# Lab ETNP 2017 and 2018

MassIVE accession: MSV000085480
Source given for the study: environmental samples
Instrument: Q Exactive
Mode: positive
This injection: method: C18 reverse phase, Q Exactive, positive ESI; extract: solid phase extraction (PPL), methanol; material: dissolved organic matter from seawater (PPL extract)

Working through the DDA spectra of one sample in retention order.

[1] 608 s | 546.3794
	546.3792(100) (C32H52NO6+ (precursor))
	528.3678(15) (C32H50NO5+ (H2O lost))
	366.1135(5)
	236.1494(72) (C10H22NO5+)
	184.0735(27)
	175.1118(3) (C12H15O+)
	157.1011(4) (C12H13+)
	147.0803(4) (C10H11O+)
	145.1011(4) (C11H13+)
	144.1022(8) (C7H14NO2+)
	143.0857(3) (C11H11+)
	135.0804(3) (C9H11O+)
	133.1012(4) (C10H13+)
	131.0855(4) (C10H11+)
	119.0857(11) (C9H11+)
	117.0700(4) (C9H9+)
	109.1012(4) (C8H13+)
	109.0649(4) (C7H9O+)
	107.0855(4) (C8H11+)
	105.0699(6) (C8H9+)
	100.1121(4) (C6H14N+)
	95.0856(4) (C7H11+)
	95.0493(3) (C6H7O+)
	93.0699(6) (C7H9+)
	91.0541(5) (C7H7+)
	86.0965(4)
	81.0702(5) (C6H9+)
	79.0544(6) (C6H7+)
Annotation: LDGTS 22:6, C32H51NO6, [M+H]+; lyso-DGTS or lyso-DGTA betaine lipid by its class-specific fragments.

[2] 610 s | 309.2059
	309.2078(28) (C18H29O4+ (precursor))
	291.1960(26) (C18H27O3+ (H2O lost))
	277.1796(63) (C17H25O3+ (CH4O lost))
	259.1692(62) (C17H23O2+ (CH6O2 lost))
	245.1176(18)
	241.1589(26) (C17H21O+ (CH8O3 lost))
	231.1743(23) (C16H23O+ (C2H6O3 lost))
	217.1586(23) (C15H21O+ (C3H8O3 lost))
	217.1231(16)
	213.1637(28) (C16H21+ (C2H8O4 lost))
	199.1482(20) (C15H19+)
	199.1116(15)
	193.1225(41) (C12H17O2+)
	179.1067(35) (C11H15O2+)
	175.1119(25) (C12H15O+)
	171.1170(17)
	161.0961(20) (C11H13O+)
	157.1014(25) (C12H13+)
	147.1169(16) (C11H15+)
	133.1012(22) (C10H13+)
	121.1012(19) (C9H13+)
	119.0856(20) (C9H11+)
	115.0754(51) (C6H11O2+)
	109.1013(45) (C8H13+)
	107.0856(27) (C8H11+)
	105.0701(16) (C8H9+)
	95.0855(18) (C7H11+)
	81.0701(100) (C6H9+)
Annotation: Ion formula C18H29O4+; adduct and structure open.

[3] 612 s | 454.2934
	419.2433(57)
	405.2276(30)
	387.2165(50)
	373.2011(23)
	355.1906(100)
	345.2061(32)
	337.1800(37)
	327.1950(37)
	323.1640(72)
	313.2734(32) (C19H37O3+)
	313.1791(31)
	305.1526(59)
	295.1688(58)
	281.1534(36)
	277.1586(36)
	263.1434(35)
	221.1172(26) (C13H17O3+)
	207.1014(49) (C12H15O3+)
	189.0909(33) (C12H13O2+)
	179.1067(59) (C11H15O2+)
	175.0755(41) (C11H11O2+)
	155.1066(36) (C9H15O2+)
	149.0962(30) (C10H13O+)
	147.0805(55) (C10H11O+)
	135.0804(47) (C9H11O+)
	119.0855(31) (C9H11+)
	105.0699(57) (C8H9+)
	93.0700(36) (C7H9+)
Annotation: Fragments are those of a lysophosphatidylethanolamine. Mass fits LPE 16:0, C21H44NO7P, as [M+H]+.

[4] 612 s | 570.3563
	439.1464(5)
	184.0735(100) (C5H15NO4P+)
	161.0962(3)
	159.1168(7) (C12H15+)
	147.1170(8) (C11H15+)
	145.1013(11) (C11H13+)
	135.1171(5) (C10H15+)
	135.0807(7) (C9H11O+)
	133.1012(7) (C10H13+)
	131.0856(9) (C10H11+)
	125.0001(8) (C2H6O4P+)
	121.1011(6) (C9H13+)
	121.0649(6) (C8H9O+)
	119.0854(6) (C9H11+)
	117.0701(3)
	109.1012(7) (C8H13+)
	109.0650(8) (C7H9O+)
	107.0857(8) (C8H11+)
	105.0700(9) (C8H9+)
	104.1072(10) (C5H14NO+)
	101.0600(8) (C5H9O2+)
	97.0650(7) (C6H9O+)
	95.0856(8) (C7H11+)
	93.0699(7) (C7H9+)
	86.0966(15) (C5H12N+)
	85.0650(7) (C5H9O+)
	81.0700(9) (C6H9+)
	79.0544(6) (C6H7+)
Annotation: [M+H]+ of LPC 22:5, C30H52NO7P (rule-based lipid annotation).

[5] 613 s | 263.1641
	263.1641(100) (C16H23O3+ (precursor))
	245.1536(20) (C16H21O2+ (H2O lost))
	235.1693(27) (C15H23O2+ (CO lost))
	231.1380(38) (C15H19O2+ (CH4O lost))
	217.1588(9) (C15H21O+ (CH2O2 lost))
	203.1431(35) (C14H19O+ (C2H4O2 lost))
	203.1065(11) (C13H15O2+ (C3H8O lost))
	189.1273(97) (C13H17O+ (C3H6O2 lost))
	189.0914(9) (C12H13O2+ (C4H10O lost))
	185.1324(24) (C14H17+ (C2H6O3 lost))
	175.1477(9) (C13H19+ (C3H4O3 lost))
	171.1169(13) (C13H15+ (C3H8O3 lost))
	161.1325(16) (C12H17+)
	161.0961(12) (C11H13O+)
	157.1014(10) (C12H13+)
	149.0962(11) (C10H13O+)
	147.1169(19) (C11H15+)
	147.0805(20) (C10H11O+)
	145.1012(11) (C11H13+)
	143.0855(11) (C11H11+)
	133.1010(13) (C10H13+)
	121.1011(11) (C9H13+)
	119.0856(17) (C9H11+)
	109.0648(10) (C7H9O+)
	107.0855(11) (C8H11+)
	105.0700(16) (C8H9+)
	95.0856(10) (C7H11+)
	93.0698(9) (C7H9+)
Annotation: Ion formula C16H23O3+; adduct and structure open.

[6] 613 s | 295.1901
	277.2162(78)
	277.1801(41) (C17H25O3+ (H2O lost))
	263.1644(100) (C16H23O3+ (CH4O lost))
	249.1857(23) (C16H25O2+ (CH2O2 lost))
	245.1537(49) (C16H21O2+ (CH6O2 lost))
	235.1690(69) (C15H23O2+ (C2H4O2 lost))
	231.2109(32)
	217.1586(52) (C15H21O+ (C2H6O3 lost))
	203.1432(37) (C14H19O+ (C3H8O3 lost))
	203.1067(29)
	185.1328(22) (C14H17+)
	175.1482(35) (C13H19+)
	161.1328(30) (C12H17+)
	161.0965(32) (C11H13O+)
	157.1013(21) (C12H13+)
	147.1168(36) (C11H15+)
	147.0804(27) (C10H11O+)
	143.0857(20) (C11H11+)
	133.1011(52) (C10H13+)
	121.1011(21) (C9H13+)
	119.0856(45) (C9H11+)
	109.0650(21) (C7H9O+)
	107.0856(24) (C8H11+)
	105.0699(31) (C8H9+)
	95.0854(26) (C7H11+)
	93.0701(22) (C7H9+)
	91.0542(20) (C7H7+)
	81.0701(23) (C6H9+)
Annotation: Ion formula C17H27O4+; adduct and structure open.

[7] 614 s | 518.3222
	518.3214(15) (C24H50NNaO7P+ (precursor))
	459.2484(64) (C21H41NaO7P+ (C3H9N lost))
	415.2235(2) (C19H37NaO6P+)
	313.2733(10) (C19H37O3+)
	213.1273(1)
	157.1014(2)
	146.9818(16) (C2H5NaO4P+)
	145.1011(2)
	144.0652(1)
	143.0854(1)
	135.0807(2)
	133.1010(2)
	123.1169(2)
	121.0648(2)
	119.0853(2)
	109.1012(2) (C8H13+)
	109.0648(2)
	107.0855(2)
	105.0698(2)
	104.1070(100) (C5H14NO+)
	95.0857(3) (C7H11+)
	95.0493(2)
	93.0700(2)
	91.0542(1)
	86.0966(13) (C5H12N+)
	83.0857(1) (C6H11+)
	81.0702(2) (C6H9+)
	79.0545(1)
Annotation: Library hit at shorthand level: LPC 16:0 | C24H50NO7P | [M+Na]+.

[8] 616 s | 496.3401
	496.3411(19) (C24H51NO7P+ (precursor))
	478.3298(8) (C24H49NO6P+ (H2O lost))
	313.2726(3)
	299.2578(10) (C18H35O3+)
	184.0735(100) (C5H15NO4P+)
	159.1169(2)
	155.1067(1)
	149.0963(1)
	135.1171(1)
	133.1016(2)
	131.0858(1)
	124.9999(8) (C2H6O4P+)
	123.1164(2)
	123.0803(1)
	121.1013(1)
	119.0855(2)
	111.1172(2)
	109.1011(3)
	107.0855(2)
	105.0700(2)
	104.1070(83) (C5H14NO+)
	97.1013(2)
	95.0856(5) (C7H11+)
	93.0700(2)
	91.0544(1)
	86.0966(19) (C5H12N+)
	83.0857(2)
	81.0700(3)
Annotation: Fragments are those of a lysophosphatidylcholine. Mass fits LPC 16:0, C24H50NO7P, as [M+H]+.

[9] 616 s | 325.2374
	293.2110(13) (C18H29O3+ (CH4O lost))
	293.1748(9)
	275.2004(75) (C18H27O2+ (CH6O2 lost))
	261.1848(100) (C17H25O2+ (C2H8O2 lost))
	243.1744(51) (C17H23O+ (C2H10O3 lost))
	233.1900(24) (C16H25O+ (C3H8O3 lost))
	225.1639(22) (C17H21+)
	219.1740(8) (C15H23O+)
	219.1382(9)
	215.1796(38) (C16H23+)
	201.1638(50)
	199.1480(9)
	187.1480(15)
	187.1119(11)
	183.1169(7)
	181.0863(12) (C10H13O3+)
	173.1328(7) (C13H17+)
	173.0962(11) (C12H13O+)
	169.1012(12) (C13H13+)
	159.1170(15) (C12H15+)
	145.1012(18) (C11H13+)
	133.1013(11) (C10H13+)
	131.0855(16) (C10H11+)
	119.0857(9) (C9H11+)
	117.0697(7) (C9H9+)
	107.0856(6) (C8H11+)
	95.0856(7) (C7H11+)
	93.0700(7) (C7H9+)
Annotation: Ion formula C19H33O4+; adduct and structure open.

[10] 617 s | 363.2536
	345.2434(17) (C22H33O3+ (H2O lost))
	227.1267(21)
	209.1169(24) (C12H17O3+)
	191.1066(20) (C12H15O2+)
	181.1224(44) (C11H17O2+)
	163.1119(100) (C11H15O+)
	159.1174(21) (C12H15+)
	157.1015(17) (C12H13+)
	149.0961(18) (C10H13O+)
	147.1170(26) (C11H15+)
	145.1012(59) (C11H13+)
	137.1325(20) (C10H17+)
	135.1168(60) (C10H15+)
	135.0808(22) (C9H11O+)
	133.1014(17) (C10H13+)
	125.0598(19) (C7H9O2+)
	123.0804(19) (C8H11O+)
	121.1012(88) (C9H13+)
	119.0857(58) (C9H11+)
	109.1012(30) (C8H13+)
	109.0648(18) (C7H9O+)
	107.0856(50) (C8H11+)
	105.0700(22) (C8H9+)
	95.0856(43) (C7H11+)
	93.0700(45) (C7H9+)
	83.0493(68) (C5H7O+)
	81.0701(57) (C6H9+)
	79.0544(20) (C6H7+)
Annotation: Ion C22H35O4+, likely [M+H]+ of C22H34O4; structure open.

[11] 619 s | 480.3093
	427.2863(7)
	339.2896(100) (C21H39O3+)
	308.2943(9) (C20H38NO+)
	265.2521(4) (C18H33O+)
	175.1118(5) (C12H15O+)
	173.1328(5) (C13H17+)
	161.0963(5) (C11H13O+)
	159.1169(5) (C12H15+)
	155.0104(6) (C3H8O5P+)
	145.1010(6) (C11H13+)
	135.1170(6) (C10H15+)
	133.1010(8) (C10H13+)
	131.0855(5) (C10H11+)
	123.1168(5) (C9H15+)
	121.1012(9) (C9H13+)
	121.0648(4) (C8H9O+)
	119.0854(8) (C9H11+)
	109.1012(9) (C8H13+)
	109.0649(4) (C7H9O+)
	107.0856(10) (C8H11+)
	105.0701(7) (C8H9+)
	97.1012(5) (C7H13+)
	97.0649(4) (C6H9O+)
	95.0857(10) (C7H11+)
	93.0699(9) (C7H9+)
	83.0858(4) (C6H11+)
	81.0701(14) (C6H9+)
	79.0544(4) (C6H7+)
Annotation: Fragments are those of a lysophosphatidylethanolamine. Mass fits LPE 18:1, C23H46NO7P, as [M+H]+.

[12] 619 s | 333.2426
	301.1798(8)
	297.2209(13) (C21H29O+ (2 H2O lost))
	201.1639(17) (C15H21+)
	199.1483(10) (C15H19+)
	197.1328(8)
	187.1482(11) (C14H19+)
	185.1327(16) (C14H17+)
	161.1327(25) (C12H17+)
	159.1170(47) (C12H15+)
	157.1013(9) (C12H13+)
	149.0962(11) (C10H13O+)
	147.1170(15) (C11H15+)
	145.1012(24) (C11H13+)
	143.0856(13) (C11H11+)
	133.1012(21) (C10H13+)
	131.0856(18) (C10H11+)
	121.1012(20) (C9H13+)
	119.0856(15) (C9H11+)
	113.0597(13) (C6H9O2+)
	109.1013(12) (C8H13+)
	107.0856(100) (C8H11+)
	105.0700(21) (C8H9+)
	97.0649(13) (C6H9O+)
	95.0856(15) (C7H11+)
	93.0699(25) (C7H9+)
	91.0542(14) (C7H7+)
	81.0701(16) (C6H9+)
	79.0544(16) (C6H7+)
Annotation: Ion C21H33O3+, likely [M+H]+ of C21H32O3; structure open.
Candidates for C21H32O3 [M+H]+, with the chance of each: 5beta-dihydrodeoxycorticosterone, CC12CCC(=O)CC1CCC1C2CCC2(C)C(C(=O)CO)CCC12: 30%; oxymetholone, CC12CC(=CO)C(=O)CC1CCC1C2CCC2(C)C1CCC2(C)O: 21%; Alfaxalone, CC(=O)C1CCC2C3CCC4CC(O)CCC4(C)C3C(=O)CC12C: 7%; CC12OCC34CCC5C(CCC6CC(O)CCC65C)C3(CCC14)O2: 4%; other: 38%

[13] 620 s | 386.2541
	337.2007(18) (C19H29O5+ (CH7NO lost))
	319.1903(52) (C19H27O4+ (CH9NO2 lost))
	305.1743(81) (C18H25O4+ (C2H11NO2 lost))
	287.1639(59) (C18H23O3+ (C2H13NO3 lost))
	273.1484(64) (C17H21O3+)
	269.1534(7) (C18H21O2+)
	261.1847(5) (C17H25O2+)
	259.1691(17) (C17H23O2+)
	255.1379(100) (C17H19O2+)
	245.1535(17)
	237.1274(41)
	227.1432(49)
	221.1173(4)
	219.1173(5)
	213.1275(12)
	211.1478(5) (C16H19+)
	211.1119(6) (C15H15O+)
	209.1326(24) (C16H17+)
	199.1117(4) (C14H15O+)
	195.1169(14) (C15H15+)
	189.0909(5) (C12H13O2+)
	185.1325(8) (C14H17+)
	183.1169(5) (C14H15+)
	171.0805(7) (C12H11O+)
	169.1013(4) (C13H13+)
	129.0546(7) (C6H9O3+)
	111.0440(5) (C6H7O2+)
	101.0597(4) (C5H9O2+)
Annotation: Ion C20H36NO6+, likely [M+NH4]+ of C20H32O6; structure open.

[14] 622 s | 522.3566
	522.3557(19) (C26H53NO7P+ (precursor))
	504.3453(9) (C26H51NO6P+ (H2O lost))
	184.0734(100) (C5H15NO4P+)
	175.1120(8) (C12H15O+)
	171.1166(7) (C13H15+)
	159.1167(9) (C12H15+)
	157.1014(8) (C12H13+)
	147.1168(10) (C11H15+)
	145.1012(10) (C11H13+)
	135.1169(7) (C10H15+)
	135.0805(7) (C9H11O+)
	133.1012(12) (C10H13+)
	131.0854(9) (C10H11+)
	121.1010(12) (C9H13+)
	121.0650(7) (C8H9O+)
	119.0856(13) (C9H11+)
	109.1013(11) (C8H13+)
	109.0650(12) (C7H9O+)
	107.0857(15) (C8H11+)
	105.0699(13) (C8H9+)
	104.1071(73) (C5H14NO+)
	99.0805(14) (C6H11O+)
	95.0854(14) (C7H11+)
	93.0701(12) (C7H9+)
	91.0541(8) (C7H7+)
	86.0966(15) (C5H12N+)
	81.0701(28) (C6H9+)
	79.0543(9) (C6H7+)
Annotation: [M+H]+ of LPC 18:1, C26H52NO7P (rule-based lipid annotation). Double-bond position and branching are not determined.

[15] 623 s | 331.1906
	331.1900(13) (C20H27O4+ (precursor))
	299.1634(4)
	271.1693(100) (C18H23O2+ (C2H4O2 lost))
	229.1588(4) (C16H21O+)
	191.1067(13) (C12H15O2+)
	189.1276(5) (C13H17O+)
	189.0914(5) (C12H13O2+)
	187.1118(4)
	177.0911(8) (C11H13O2+)
	173.0963(5) (C12H13O+)
	161.0964(4) (C11H13O+)
	159.1168(5) (C12H15+)
	151.0754(4) (C9H11O2+)
	149.0961(6) (C10H13O+)
	149.0598(33) (C9H9O2+)
	147.1166(4)
	147.0807(4)
	145.1012(4) (C11H13+)
	143.0856(4)
	133.1012(4) (C10H13+)
	121.1012(7) (C9H13+)
	119.0856(5) (C9H11+)
	109.0650(5) (C7H9O+)
	107.0857(6) (C8H11+)
	105.0698(4) (C8H9+)
	95.0857(4)
	93.0699(5) (C7H9+)
	81.0701(4) (C6H9+)
Annotation: Ion formula C20H27O4+; adduct and structure open.

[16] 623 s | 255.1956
	255.1953(85) (C15H27O3+ (precursor))
	237.1849(100) (C15H25O2+ (H2O lost))
	219.1744(6) (C15H23O+ (2 H2O lost))
	209.1900(9) (C14H25O+ (CH2O2 lost))
	205.1588(5) (C14H21O+ (CH6O2 lost))
	195.1378(5) (C12H19O2+ (C3H8O lost))
	181.1223(21) (C11H17O2+ (C4H10O lost))
	177.1638(9) (C13H21+ (C2H6O3 lost))
	167.1067(30) (C10H15O2+ (C5H12O lost))
	153.0910(18) (C9H13O2+)
	151.1118(10) (C10H15O+)
	139.1115(9) (C9H15O+)
	139.0753(43) (C8H11O2+)
	127.0753(7) (C7H11O2+)
	125.0961(11) (C8H13O+)
	125.0597(7) (C7H9O2+)
	123.1168(4) (C9H15+)
	121.1012(9) (C9H13+)
	113.0960(8) (C7H13O+)
	111.1167(5) (C8H15+)
	111.0804(9) (C7H11O+)
	109.1012(5) (C8H13+)
	107.0855(12) (C8H11+)
	97.1012(5) (C7H13+)
	95.0855(8) (C7H11+)
	93.0699(8) (C7H9+)
	83.0856(5) (C6H11+)
	81.0700(8) (C6H9+)
Annotation: Ion C15H27O3+, likely [M+H]+ of C15H26O3; structure open.

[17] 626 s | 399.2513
	399.2557(15)
	381.2418(2)
	299.1615(40) (C12H28O6P+)
	243.0995(4) (C8H20O6P+)
	225.0888(2) (C8H18O5P+)
	199.0730(100) (C6H16O5P+)
	187.1117(2)
	159.1168(2)
	155.1068(3)
	145.1016(2)
	143.0105(16) (C2H8O5P+)
	133.1012(3)
	124.9999(6) (C2H6O4P+)
	121.1013(3)
	119.0856(2)
	113.0960(2)
	109.1008(2)
	109.0649(2)
	107.0853(3)
	105.0700(2)
	101.0962(32) (C6H13O+)
	98.9842(15) (H4O4P+)
	97.0648(2)
	95.0858(3)
	93.0698(2)
	85.0650(2)
	83.0857(25) (C6H11+)
	81.0700(2)
Annotation: C18H39O7P, [M+H]+: Tri(butoxyethyl)phosphate or an isomer (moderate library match). CCCCOCCOP(=O)(OCCOCCCC)OCCOCCCC

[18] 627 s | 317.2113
	317.2110(7) (C20H29O3+ (precursor))
	299.2000(38) (C20H27O2+ (H2O lost))
	281.1896(17) (C20H25O+ (2 H2O lost))
	271.2053(19) (C19H27O+ (CH2O2 lost))
	243.1380(7) (C16H19O2+ (C4H10O lost))
	229.1223(20) (C15H17O2+ (C5H12O lost))
	215.1071(6) (C14H15O2+)
	211.1117(13)
	201.1273(19) (C14H17O+)
	187.1116(11) (C13H15O+)
	183.1168(6) (C14H15+)
	177.1637(50) (C13H21+)
	175.1481(8) (C13H19+)
	169.1012(7) (C13H13+)
	165.1638(8) (C12H21+)
	153.0546(100) (C8H9O3+)
	135.1167(20) (C10H15+)
	135.0439(14) (C8H7O2+)
	123.1167(17) (C9H15+)
	121.1011(41) (C9H13+)
	119.0855(8) (C9H11+)
	111.0440(10) (C6H7O2+)
	107.0855(43) (C8H11+)
	105.0699(7) (C8H9+)
	95.0855(22) (C7H11+)
	93.0699(10) (C7H9+)
	81.0700(10) (C6H9+)
	79.0544(7) (C6H7+)
Annotation: Ion formula C20H29O3+; adduct and structure open.

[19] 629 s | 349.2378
	349.2353(39) (C21H33O4+ (precursor))
	331.2271(22) (C21H31O3+ (H2O lost))
	317.2100(60)
	299.2004(26) (C20H27O2+ (CH6O2 lost))
	289.2166(17) (C19H29O2+ (C2H4O2 lost))
	285.1849(25) (C19H25O2+ (C2H8O2 lost))
	275.2002(100) (C18H27O2+ (C3H6O2 lost))
	257.1906(13) (C18H25O+ (C3H8O3 lost))
	243.1742(21) (C17H23O+)
	225.1640(16)
	201.1639(22) (C15H21+)
	187.1116(15) (C13H15O+)
	183.1172(17) (C14H15+)
	159.1168(15) (C12H15+)
	147.1169(24) (C11H15+)
	145.1009(20) (C11H13+)
	135.0807(14) (C9H11O+)
	133.1010(27) (C10H13+)
	121.1012(20) (C9H13+)
	119.0857(25) (C9H11+)
	109.1014(18) (C8H13+)
	109.0647(18) (C7H9O+)
	107.0856(24) (C8H11+)
	105.0699(19) (C8H9+)
	97.0648(14) (C6H9O+)
	95.0855(26) (C7H11+)
	93.0700(17) (C7H9+)
	81.0700(21) (C6H9+)
Annotation: Ion formula C21H33O4+; adduct and structure open.

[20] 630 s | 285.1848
	285.1847(100) (C19H25O2+ (precursor))
	253.1589(24) (C18H21O+ (CH4O lost))
	235.1484(22) (C18H19+ (CH6O2 lost))
	225.1638(19) (C17H21+ (C2H4O2 lost))
	225.1294(8)
	211.1482(46) (C16H19+ (C3H6O2 lost))
	211.1146(7)
	209.1327(12) (C16H17+ (C3H8O2 lost))
	207.1174(7) (C16H15+ (C3H10O2 lost))
	197.1328(8) (C15H17+ (C4H8O2 lost))
	187.1116(8) (C13H15O+ (C6H10O lost))
	183.1169(14) (C14H15+)
	169.1013(19) (C13H13+)
	159.1171(15) (C12H15+)
	157.1013(13) (C12H13+)
	155.0855(10) (C12H11+)
	145.1012(12) (C11H13+)
	143.0856(15) (C11H11+)
	141.0700(7) (C11H9+)
	133.1012(9) (C10H13+)
	131.0856(9) (C10H11+)
	129.0699(13) (C10H9+)
	119.0855(11) (C9H11+)
	117.0699(9) (C9H9+)
	105.0699(11) (C8H9+)
	95.0856(8) (C7H11+)
	93.0701(8) (C7H9+)
	91.0543(15) (C7H7+)
Annotation: Ion formula C19H25O2+; adduct and structure open. May be an in-source fragment of 19.
